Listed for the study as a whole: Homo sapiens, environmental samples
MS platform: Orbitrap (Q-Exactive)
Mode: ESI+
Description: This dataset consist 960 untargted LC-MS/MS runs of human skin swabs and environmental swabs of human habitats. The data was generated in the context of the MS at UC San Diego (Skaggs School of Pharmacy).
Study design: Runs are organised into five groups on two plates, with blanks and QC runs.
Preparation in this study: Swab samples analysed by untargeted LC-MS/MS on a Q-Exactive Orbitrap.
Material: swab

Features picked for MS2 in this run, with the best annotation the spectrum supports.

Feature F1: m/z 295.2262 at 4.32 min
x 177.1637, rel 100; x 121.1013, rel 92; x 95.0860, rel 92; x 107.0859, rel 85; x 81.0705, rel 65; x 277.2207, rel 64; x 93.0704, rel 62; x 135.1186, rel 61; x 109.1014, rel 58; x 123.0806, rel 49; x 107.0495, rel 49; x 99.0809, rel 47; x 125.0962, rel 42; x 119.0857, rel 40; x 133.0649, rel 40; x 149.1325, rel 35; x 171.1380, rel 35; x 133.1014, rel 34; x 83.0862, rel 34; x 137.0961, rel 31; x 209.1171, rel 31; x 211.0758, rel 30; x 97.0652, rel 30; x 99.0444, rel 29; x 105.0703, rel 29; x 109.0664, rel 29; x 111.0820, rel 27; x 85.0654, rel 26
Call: The ion is C18H31O3+. Estimated probability 1.00.
Fragment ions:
  81.0705 C6H9+
  83.0862 C6H11+
  85.0654 C5H9O+
  93.0704 C7H9+
  95.0860 C7H11+
  97.0652 C6H9O+
  99.0444 C5H7O2+
  99.0809 C6H11O+
  105.0703 C8H9+
  107.0495 C7H7O+
  107.0859 C8H11+
  109.1014 C8H13+
  119.0857 C9H11+
  121.1013 C9H13+
  123.0806 C8H11O+
  125.0962 C8H13O+
  133.0649 C9H9O+
  133.1014 C10H13+
  137.0961 C9H13O+
  149.1325 C11H17+
  171.1380 C10H19O2+
  177.1637 C13H21+
  209.1171 C12H17O3+ (C6H14 lost)

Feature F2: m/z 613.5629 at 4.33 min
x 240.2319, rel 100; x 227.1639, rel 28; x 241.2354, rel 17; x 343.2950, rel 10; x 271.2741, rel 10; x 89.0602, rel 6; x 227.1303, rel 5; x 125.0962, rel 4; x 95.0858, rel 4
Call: No annotation.

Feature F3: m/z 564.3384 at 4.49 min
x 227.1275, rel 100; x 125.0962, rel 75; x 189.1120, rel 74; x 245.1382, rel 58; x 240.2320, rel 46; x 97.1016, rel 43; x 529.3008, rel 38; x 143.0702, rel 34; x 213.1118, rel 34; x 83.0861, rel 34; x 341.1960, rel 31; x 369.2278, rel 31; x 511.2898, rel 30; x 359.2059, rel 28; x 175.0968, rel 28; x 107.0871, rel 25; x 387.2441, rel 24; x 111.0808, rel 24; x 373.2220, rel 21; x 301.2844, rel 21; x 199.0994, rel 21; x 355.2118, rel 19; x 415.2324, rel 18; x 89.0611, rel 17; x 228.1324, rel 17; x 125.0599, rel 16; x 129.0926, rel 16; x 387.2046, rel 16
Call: The ion is C27H50NO11+. Estimated probability 1.00.
Fragment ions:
  83.0861 C6H11+
  97.1016 C7H13+
  111.0808 C7H11O+
  125.0599 C7H9O2+
  125.0962 C8H13O+
  143.0702 C7H11O3+
  175.0968 C8H15O4+
  189.1120 C9H17O4+
  199.0994 C13H13NO+•
  213.1118 C11H17O4+
  227.1275 C12H19O4+
  240.2320 C15H30NO+
  245.1382 C12H21O5+
  341.1960 C18H29O6+
  355.2118 C19H31O6+
  359.2059 C18H31O7+
  369.2278 C20H33O6+
  373.2220 C19H33O7+
  415.2324 C21H35O8+
  511.2898 C27H43O9+ (2 H2O + NH3 lost)
  529.3008 C27H45O10+ (H2O + NH3 lost)

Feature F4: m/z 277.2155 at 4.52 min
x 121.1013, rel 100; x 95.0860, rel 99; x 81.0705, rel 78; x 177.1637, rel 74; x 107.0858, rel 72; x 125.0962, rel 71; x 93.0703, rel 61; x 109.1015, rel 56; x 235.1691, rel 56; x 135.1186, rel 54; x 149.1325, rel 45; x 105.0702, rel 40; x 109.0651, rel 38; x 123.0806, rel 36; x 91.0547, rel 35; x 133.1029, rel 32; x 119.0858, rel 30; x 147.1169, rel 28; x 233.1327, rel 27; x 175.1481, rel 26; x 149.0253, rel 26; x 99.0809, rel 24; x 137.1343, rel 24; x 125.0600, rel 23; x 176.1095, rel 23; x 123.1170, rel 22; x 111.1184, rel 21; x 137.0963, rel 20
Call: The ion is C18H29O2+. Estimated probability 1.00.
Fragment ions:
  81.0705 C6H9+
  91.0547 C7H7+
  93.0703 C7H9+
  95.0860 C7H11+
  99.0809 C6H11O+
  105.0702 C8H9+
  107.0858 C8H11+
  109.0651 C7H9O+
  109.1015 C8H13+
  119.0858 C9H11+
  121.1013 C9H13+
  123.0806 C8H11O+
  123.1170 C9H15+
  125.0600 C7H9O2+
  125.0962 C8H13O+
  137.0963 C9H13O+
  147.1169 C11H15+
  149.1325 C11H17+
  175.1481 C13H19+
  177.1637 C13H21+
  235.1691 C15H23O2+ (C3H6 lost)

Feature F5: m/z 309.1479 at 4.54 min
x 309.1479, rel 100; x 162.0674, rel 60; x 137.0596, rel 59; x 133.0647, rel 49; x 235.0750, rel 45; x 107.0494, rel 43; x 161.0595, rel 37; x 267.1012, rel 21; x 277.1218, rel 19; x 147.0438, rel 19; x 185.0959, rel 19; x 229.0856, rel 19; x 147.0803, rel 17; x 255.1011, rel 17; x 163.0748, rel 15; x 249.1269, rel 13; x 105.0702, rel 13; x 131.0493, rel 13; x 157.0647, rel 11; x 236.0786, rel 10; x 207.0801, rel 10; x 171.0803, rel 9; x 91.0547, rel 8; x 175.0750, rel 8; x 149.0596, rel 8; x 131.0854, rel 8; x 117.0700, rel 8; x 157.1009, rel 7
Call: The ion is C20H21O3+. Estimated probability 0.98.
Fragment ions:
  91.0547 C7H7+
  105.0702 C8H9+
  107.0494 C7H7O+
  117.0700 C9H9+
  131.0493 C9H7O+
  131.0854 C10H11+
  133.0647 C9H9O+
  137.0596 C8H9O2+
  147.0438 C9H7O2+
  147.0803 C10H11O+
  149.0596 C9H9O2+
  157.0647 C11H9O+
  157.1009 C12H13+
  161.0595 C10H9O2+
  162.0674 C10H10O2+•
  163.0748 C10H11O2+
  171.0803 C12H11O+
  175.0750 C11H11O2+
  185.0959 C13H13O+
  207.0801 C15H11O+
  229.0856 C14H13O3+ (C6H8 lost)
  235.0750 C16H11O2+ (C4H10O lost)
  249.1269 C18H17O+ (C2H4O2 lost)
  255.1011 C16H15O3+ (C4H6 lost)
  267.1012 C17H15O3+ (C3H6 lost)
  277.1218 C19H17O2+ (CH4O lost)
  309.1479 precursor

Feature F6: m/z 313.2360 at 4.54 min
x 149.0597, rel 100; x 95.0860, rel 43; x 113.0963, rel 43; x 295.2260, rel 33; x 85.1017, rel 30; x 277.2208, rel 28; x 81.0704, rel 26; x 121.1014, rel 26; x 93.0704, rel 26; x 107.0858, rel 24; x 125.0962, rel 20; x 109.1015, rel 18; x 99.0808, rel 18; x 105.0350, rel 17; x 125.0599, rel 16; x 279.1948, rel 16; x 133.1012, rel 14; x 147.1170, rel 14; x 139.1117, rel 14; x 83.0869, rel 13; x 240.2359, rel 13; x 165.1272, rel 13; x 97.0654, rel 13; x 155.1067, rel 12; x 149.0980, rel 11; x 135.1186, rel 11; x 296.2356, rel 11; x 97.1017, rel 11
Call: The ion is C18H33O4+. Estimated probability 1.00.
Fragment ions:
  81.0704 C6H9+
  85.1017 C6H13+
  93.0704 C7H9+
  95.0860 C7H11+
  97.0654 C6H9O+
  97.1017 C7H13+
  99.0808 C6H11O+
  107.0858 C8H11+
  109.1015 C8H13+
  113.0963 C7H13O+
  121.1014 C9H13+
  125.0599 C7H9O2+
  125.0962 C8H13O+
  133.1012 C10H13+
  139.1117 C9H15O+
  147.1170 C11H15+
  149.0597 C9H9O2+
  155.1067 C9H15O2+
  165.1272 C11H17O+
  279.1948 C17H27O3+ (CH6O lost)
  295.2260 C18H31O3+ (H2O lost)

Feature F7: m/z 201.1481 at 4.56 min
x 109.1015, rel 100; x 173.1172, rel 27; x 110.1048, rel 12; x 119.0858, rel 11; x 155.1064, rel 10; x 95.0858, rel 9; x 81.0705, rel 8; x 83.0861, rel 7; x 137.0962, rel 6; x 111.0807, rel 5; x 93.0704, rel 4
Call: Ion C11H21O3+, likely [M+H]+ of C11H20O3; structure open. Class: Fatty Acyls. Estimated probability 0.98.
Structure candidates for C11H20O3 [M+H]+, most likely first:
  Ethyl 9-oxononanoate, CCOC(=O)CCCCCCCC=O, p=0.27
  not listed, p=0.73
Fragment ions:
  81.0705 C6H9+
  83.0861 C6H11+
  93.0704 C7H9+
  95.0858 C7H11+
  109.1015 C8H13+ (C3H8O3 lost)
  111.0807 C7H11O+ (C4H10O2 lost)
  119.0858 C9H11+ (C2H10O3 lost)
  137.0962 C9H13O+ (C2H8O2 lost)
  155.1064 C9H15O2+ (C2H6O lost)
  173.1172 C9H17O3+ (C2H4 lost)

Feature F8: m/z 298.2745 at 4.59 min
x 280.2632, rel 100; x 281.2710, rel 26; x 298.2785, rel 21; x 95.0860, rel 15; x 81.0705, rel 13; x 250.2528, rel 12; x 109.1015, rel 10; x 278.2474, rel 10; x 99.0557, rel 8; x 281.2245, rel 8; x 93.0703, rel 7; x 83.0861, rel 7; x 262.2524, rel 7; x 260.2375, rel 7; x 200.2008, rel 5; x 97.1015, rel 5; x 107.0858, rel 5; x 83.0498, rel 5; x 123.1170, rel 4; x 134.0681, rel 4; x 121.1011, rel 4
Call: The ion is C18H36NO2+. Estimated probability 1.00.
Fragment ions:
  81.0705 C6H9+
  83.0498 C5H7O+
  83.0861 C6H11+
  93.0703 C7H9+
  95.0860 C7H11+
  97.1015 C7H13+
  107.0858 C8H11+
  109.1015 C8H13+
  121.1011 C9H13+
  123.1170 C9H15+
  200.2008 C12H26NO+ (C6H10O lost)
  250.2528 C17H32N+ (CH4O2 lost)
  262.2524 C18H32N+ (2 H2O lost)
  280.2632 C18H34NO+ (H2O lost)

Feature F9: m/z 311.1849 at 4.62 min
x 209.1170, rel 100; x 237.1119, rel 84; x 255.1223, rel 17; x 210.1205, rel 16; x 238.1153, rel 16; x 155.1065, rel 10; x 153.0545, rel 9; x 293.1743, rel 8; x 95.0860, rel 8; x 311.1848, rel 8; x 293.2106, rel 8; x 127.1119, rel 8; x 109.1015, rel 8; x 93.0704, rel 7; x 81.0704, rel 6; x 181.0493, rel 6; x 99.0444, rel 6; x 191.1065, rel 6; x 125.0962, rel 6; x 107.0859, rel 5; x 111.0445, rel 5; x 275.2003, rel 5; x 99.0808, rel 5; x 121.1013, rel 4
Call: Best ion formula, uncertain: C17H27O5+. Estimated probability 0.89.
Fragment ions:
  81.0704 C6H9+
  93.0704 C7H9+
  95.0860 C7H11+
  99.0444 C5H7O2+
  99.0808 C6H11O+
  107.0859 C8H11+
  109.1015 C8H13+
  111.0445 C6H7O2+
  121.1013 C9H13+
  125.0962 C8H13O+
  127.1119 C8H15O+
  153.0545 C8H9O3+
  155.1065 C9H15O2+
  181.0493 C9H9O4+
  191.1065 C12H15O2+
  209.1170 C12H17O3+
  237.1119 C13H17O4+ (C4H10O lost)
  255.1223 C13H19O5+ (C4H8 lost)
  293.1743 C17H25O4+ (H2O lost)
  311.1848 precursor

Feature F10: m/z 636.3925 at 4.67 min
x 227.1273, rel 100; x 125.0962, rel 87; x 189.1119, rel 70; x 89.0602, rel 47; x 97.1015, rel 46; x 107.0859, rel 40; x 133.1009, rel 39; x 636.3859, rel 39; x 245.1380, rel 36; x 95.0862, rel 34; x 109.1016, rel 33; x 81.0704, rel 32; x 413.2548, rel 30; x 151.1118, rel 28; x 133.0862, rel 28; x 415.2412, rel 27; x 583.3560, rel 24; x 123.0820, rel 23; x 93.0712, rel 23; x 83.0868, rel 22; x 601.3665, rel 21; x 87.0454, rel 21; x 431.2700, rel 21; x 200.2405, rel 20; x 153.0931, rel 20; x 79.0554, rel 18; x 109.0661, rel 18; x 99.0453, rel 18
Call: The ion is C31H58NO12+. Estimated probability 0.90.
Fragment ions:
  81.0704 C6H9+
  89.0602 C4H9O2+
  95.0862 C7H11+
  97.1015 C7H13+
  107.0859 C8H11+
  109.1016 C8H13+
  125.0962 C8H13O+
  133.0862 C6H13O3+
  133.1009 C10H13+
  151.1118 C10H15O+
  189.1119 C9H17O4+
  227.1273 C12H19O4+
  245.1380 C12H21O5+
  413.2548 C22H37O7+

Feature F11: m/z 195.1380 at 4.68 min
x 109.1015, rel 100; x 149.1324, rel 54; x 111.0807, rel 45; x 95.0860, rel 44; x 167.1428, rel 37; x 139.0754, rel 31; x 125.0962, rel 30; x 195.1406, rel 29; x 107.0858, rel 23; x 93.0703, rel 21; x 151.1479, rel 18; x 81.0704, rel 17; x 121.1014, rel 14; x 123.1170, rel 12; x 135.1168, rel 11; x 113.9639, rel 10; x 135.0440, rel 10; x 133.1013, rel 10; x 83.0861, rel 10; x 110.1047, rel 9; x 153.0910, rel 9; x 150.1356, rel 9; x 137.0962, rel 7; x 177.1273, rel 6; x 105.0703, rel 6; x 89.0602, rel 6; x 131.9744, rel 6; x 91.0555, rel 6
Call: Ion C12H19O2+, likely [M+H]+ of C12H18O2; structure open. Estimated probability 0.88.
Fragment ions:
  81.0704 C6H9+
  83.0861 C6H11+
  93.0703 C7H9+
  95.0860 C7H11+
  105.0703 C8H9+ (C4H10O2 lost)
  107.0858 C8H11+ (C4H8O2 lost)
  109.1015 C8H13+ (C4H6O2 lost)
  111.0807 C7H11O+ (C5H8O lost)
  121.1014 C9H13+ (C3H6O2 lost)
  123.1170 C9H15+ (C3H4O2 lost)
  125.0962 C8H13O+ (C4H6O lost)
  133.1013 C10H13+ (C2H6O2 lost)
  135.1168 C10H15+ (C2H4O2 lost)
  137.0962 C9H13O+ (C3H6O lost)
  139.0754 C8H11O2+ (C4H8 lost)
  149.1324 C11H17+ (CH2O2 lost)
  151.1479 C11H19+ (CO2 lost)
  153.0910 C9H13O2+ (C3H6 lost)
  167.1428 C11H19O+ (CO lost)
  177.1273 C12H17O+ (H2O lost)

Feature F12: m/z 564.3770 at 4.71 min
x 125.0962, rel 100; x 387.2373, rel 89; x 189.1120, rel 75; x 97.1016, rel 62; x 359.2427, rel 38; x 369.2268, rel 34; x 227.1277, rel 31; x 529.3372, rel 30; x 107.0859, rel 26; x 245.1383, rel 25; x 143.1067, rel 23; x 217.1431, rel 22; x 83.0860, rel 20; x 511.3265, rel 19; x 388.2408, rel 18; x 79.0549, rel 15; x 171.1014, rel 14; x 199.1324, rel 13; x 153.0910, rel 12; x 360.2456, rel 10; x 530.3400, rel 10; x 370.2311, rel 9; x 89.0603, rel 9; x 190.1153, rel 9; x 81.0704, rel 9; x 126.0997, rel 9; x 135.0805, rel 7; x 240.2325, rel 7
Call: Ion C28H54NO10+, likely [M+NH4]+ of C28H50O10; structure open. Estimated probability 0.96.
Fragment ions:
  79.0549 C6H7+
  81.0704 C6H9+
  83.0860 C6H11+
  89.0603 C4H9O2+
  97.1016 C7H13+
  107.0859 C8H11+
  125.0962 C8H13O+
  135.0805 C9H11O+
  143.1067 C8H15O2+
  153.0910 C9H13O2+
  171.1014 C9H15O3+
  189.1120 C9H17O4+
  199.1324 C11H19O3+
  217.1431 C11H21O4+
  227.1277 C12H19O4+
  240.2325 C15H30NO+
  245.1383 C12H21O5+
  359.2427 C19H35O6+
  387.2373 C20H35O7+
  511.3265 C28H47O8+ (2 H2O + NH3 lost)
  529.3372 C28H49O9+ (H2O + NH3 lost)
